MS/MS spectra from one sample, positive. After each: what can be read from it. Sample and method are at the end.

{"title": "F1", "charge_state": "1+", "prec_mz": 716.5225, "peak_mz": [575.5044, 576.5072, 95.0860, 121.1011, 69.0703, 376.0870, 97.1016, 231.1475, 311.7629, 88.0868, 80.9902], "relInt": [100, 44, 10, 9, 8, 8, 8, 7, 7, 6, 6], "ann": ["C37H67O4+ loss of C2H8NO4P", "", "C7H11+", "C9H13+", "C5H9+", "", "C7H13+", "", "", "", ""]}
Annotation: Lipid: PE 34:2 (C39H74NO8P, [M+H]+). tR 11.2 min.

{"title": "F2", "charge_state": "1+", "prec_mz": 738.5299, "peak_mz": [549.4888, 550.4899, 92.0989, 381.7525, 152.0530, 334.9753, 296.3074, 689.0286, 488.9700, 239.2366, 309.9699, 159.9052, 97.1019, 83.0860, 68.9637], "relInt": [100, 40, 11, 8, 8, 8, 7, 7, 7, 7, 7, 6, 6, 6, 6], "ann": ["C35H65O4+ loss of C3H12NO6P", "", "", "", "", "", "", "", "", "C16H31O+", "", "", "C7H13+", "C6H11+", ""]}
Annotation: Lipid: PG 32:1 (C38H73O10P, [M+NH4]+). tR 11.5 min.

{"title": "F3", "charge_state": "1+", "prec_mz": 766.5591, "peak_mz": [577.5179, 578.5209, 92.1072, 95.0858, 577.4323, 239.2361, 265.2538, 81.0708, 109.1016, 123.1169, 440.9991, 97.1019, 576.5064, 206.1435, 57.0706, 333.4015], "relInt": [100, 50, 10, 10, 5, 5, 4, 4, 4, 4, 4, 3, 3, 3, 3, 2], "ann": ["", "", "", "C7H11+", "", "", "", "", "", "", "", "", "", "", "", ""]}
Annotation: Level 3: PG 34:1 | C40H77O10P | [M+NH4]+. tR 11.6 min.

{"title": "F4", "charge_state": "1+", "prec_mz": 716.5226, "peak_mz": [575.5027, 576.5052, 95.0858, 123.1166, 135.1171, 97.1019, 265.2535, 262.3121, 149.0407, 237.2199, 188.0969, 83.0858, 81.0705, 117.0450, 265.8801], "relInt": [100, 43, 10, 8, 8, 7, 6, 6, 5, 5, 5, 5, 5, 5, 4], "ann": ["", "", "C7H11+", "C9H15+", "C10H15+", "C7H13+", "C18H33O+", "", "", "", "", "C6H11+", "C6H9+", "", ""]}
Annotation: Fragments are those of a phosphatidylethanolamine. Mass fits PE 34:2, C39H74NO8P, as [M+H]+. tR 11.9 min.

{"title": "F5", "charge_state": "1+", "prec_mz": 766.5593, "peak_mz": [577.5186, 578.5228, 95.0858, 265.2522, 440.9963, 83.0861, 109.1016, 576.5064, 239.2369, 81.0705, 97.1017, 71.0865, 601.7554, 121.1007, 123.1169, 85.1019, 149.1330, 410.9998], "relInt": [100, 39, 11, 9, 9, 4, 4, 4, 4, 3, 3, 3, 2, 2, 2, 2, 2, 2], "ann": ["C37H69O4+ loss of C3H12NO6P", "", "C7H11+", "", "", "C6H11+", "C8H13+", "", "", "", "", "", "", "", "", "", "", ""]}
Annotation: phosphatidylglycerol (or its isomer BMP); PG 34:1; C40H77O10P; [M+NH4]+. tR 12.4 min.

{"title": "F6", "charge_state": "1+", "prec_mz": 738.5297, "peak_mz": [549.4868, 550.4922, 164.0079, 237.2207, 81.0704, 239.2360, 167.0804, 311.2585, 59.0498, 598.4940, 313.2733, 120.9659, 280.6898, 97.1015, 111.1176, 57.0705, 71.0862, 57.8946], "relInt": [100, 38, 10, 6, 6, 4, 4, 4, 4, 3, 3, 3, 3, 3, 3, 3, 3, 2], "ann": ["", "", "", "", "C6H9+", "", "", "", "", "", "", "", "", "", "", "", "", ""]}
Annotation: [M+NH4]+ of PG 32:1, C38H73O10P (rule-based lipid annotation). tR 13.0 min.

{"title": "F7", "charge_state": "1+", "prec_mz": 454.2926, "peak_mz": [313.2730, 314.2765, 62.0608, 155.0100, 282.2783, 299.2577, 393.2375, 95.0858, 216.0628, 81.0703], "relInt": [100, 23, 13, 8, 6, 3, 3, 2, 2, 2], "ann": ["", "", "C2H8NO+", "C3H8O5P+", "", "", "", "", "", ""]}
Annotation: Fragments are those of a lysophosphatidylethanolamine. Mass fits LPE 16:0, C21H44NO7P, as [M+H]+. tR 15.4 min.

{"title": "F8", "charge_state": "1+", "prec_mz": 496.34, "peak_mz": [104.1073, 184.0731, 325.2730, 105.1105, 185.0768, 86.0968, 355.2838, 125.0000, 155.0103, 478.3320, 81.0704, 97.1016, 95.0858, 356.2887, 83.0862], "relInt": [100, 62, 55, 6, 5, 3, 3, 2, 2, 2, 2, 2, 1, 1, 1], "ann": ["C5H14NO+", "C5H15NO4P+", "", "", "", "", "", "", "", "", "", "", "", "", ""]}
Annotation: LPC 16:0, C24H50NO7P, [M+H]+; lysophosphatidylcholine by its class-specific fragments. tR 15.5 min.

{"title": "F9", "charge_state": "1+", "prec_mz": 496.34, "peak_mz": [184.0732, 104.1073, 496.3327, 325.2731, 478.3285, 185.0766, 86.0970, 105.1107, 479.3304, 125.0001, 299.2586, 313.2711], "relInt": [100, 42, 12, 9, 6, 5, 4, 2, 2, 1, 1, 1], "ann": ["C5H15NO4P+", "C5H14NO+", "", "", "", "", "", "", "", "", "", ""]}
Annotation: LPC 16:0, C24H50NO7P, [M+H]+; lysophosphatidylcholine by its class-specific fragments. tR 16.1 min.

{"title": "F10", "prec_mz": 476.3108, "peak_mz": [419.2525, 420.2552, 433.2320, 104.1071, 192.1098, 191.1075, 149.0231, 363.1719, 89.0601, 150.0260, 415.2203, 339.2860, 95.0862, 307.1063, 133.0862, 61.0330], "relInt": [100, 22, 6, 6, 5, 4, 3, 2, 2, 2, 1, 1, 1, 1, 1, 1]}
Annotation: Unassigned. tR 16.4 min.

{"title": "F11", "charge_state": "1+", "prec_mz": 518.3215, "peak_mz": [104.1073, 459.2455, 195.0027, 146.9816, 460.2489, 86.0970, 313.2738, 345.1695, 518.3206, 325.2733, 57.0708, 109.0288, 314.2785, 71.0860, 105.1105, 137.1317, 263.1279, 203.0706], "relInt": [100, 74, 25, 23, 18, 14, 9, 9, 7, 6, 3, 2, 2, 2, 2, 2, 2, 2], "ann": ["C5H14NO+", "", "", "C2H5NaO4P+", "", "C5H12N+", "C19H37O3+", "", "C24H50NNaO7P+ (precursor)", "", "C4H9+", "", "", "C5H11+", "", "", "", ""]}
Annotation: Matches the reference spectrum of LPC 16:0: C24H50NO7P, ion [M+Na]+. tR 16.9 min.

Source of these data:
Source: Theonella swinhoei
Mass spectrometer: Q Exactive
Preparation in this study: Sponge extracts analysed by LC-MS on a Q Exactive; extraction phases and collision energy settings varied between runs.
Sample metadata: material: sponge tissue
Data set: Theonella swinhoei (white chemotype)
Accession: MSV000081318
